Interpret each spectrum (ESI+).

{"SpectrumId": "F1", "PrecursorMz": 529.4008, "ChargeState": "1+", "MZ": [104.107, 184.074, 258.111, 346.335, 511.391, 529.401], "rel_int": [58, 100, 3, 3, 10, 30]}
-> Level 4: C32H53N2O4+. Observed at 8.0 min.
Fragment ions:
529.401: precursor
511.391: C32H51N2O3+ loss of H2O
184.074: C9H12O4+•
104.107: C5H14NO+

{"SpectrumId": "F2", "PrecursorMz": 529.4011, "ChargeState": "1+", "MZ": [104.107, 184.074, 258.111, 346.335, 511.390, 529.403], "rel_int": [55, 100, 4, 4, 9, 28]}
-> The ion is best explained as C32H53N2O4+. Observed at 8.3 min.
Fragment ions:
529.403: precursor
511.390: C32H51N2O3+ loss of H2O
184.074: C9H12O4+•
104.107: C5H14NO+

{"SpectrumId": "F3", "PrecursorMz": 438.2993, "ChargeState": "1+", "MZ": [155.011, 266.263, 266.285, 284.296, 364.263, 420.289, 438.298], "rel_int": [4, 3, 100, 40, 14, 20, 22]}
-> [M+H]+ of LPE O-16:1, C21H44NO6P; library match, given at the level the spectrum supports. Observed at 8.7 min.
Fragment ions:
438.298: precursor
420.289: C21H43NO5P+ loss of H2O
364.263: C18H39NO4P+ loss of C3H6O2
284.296: C18H38NO+ loss of C3H7O5P
266.285: C18H36N+ loss of C3H9O6P
155.011: C3H8O5P+

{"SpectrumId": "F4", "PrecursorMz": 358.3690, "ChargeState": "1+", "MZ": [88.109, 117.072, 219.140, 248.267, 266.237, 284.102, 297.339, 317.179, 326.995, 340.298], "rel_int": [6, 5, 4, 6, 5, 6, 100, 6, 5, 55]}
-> Composition C22H48NO2+; not identified further. Observed at 8.7 min.

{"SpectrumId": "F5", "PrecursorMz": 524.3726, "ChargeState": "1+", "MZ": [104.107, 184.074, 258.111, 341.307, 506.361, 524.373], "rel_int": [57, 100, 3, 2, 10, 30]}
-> Lipid: LPC 18:0 (C26H54NO7P, [M+H]+). Branching and the place of the chain on the backbone are not determined. Observed at 9.4 min.
Fragment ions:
524.373: precursor
506.361: C26H53NO6P+ loss of H2O
184.074: C5H15NO4P+
104.107: C5H14NO+

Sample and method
Source: Homo sapiens
Acquired on: LTQ Orbitrap Velos
Sample: time: 48 h; strain: HEK293T; treatment: viral protein orf9c plasmid; material: cells
Project: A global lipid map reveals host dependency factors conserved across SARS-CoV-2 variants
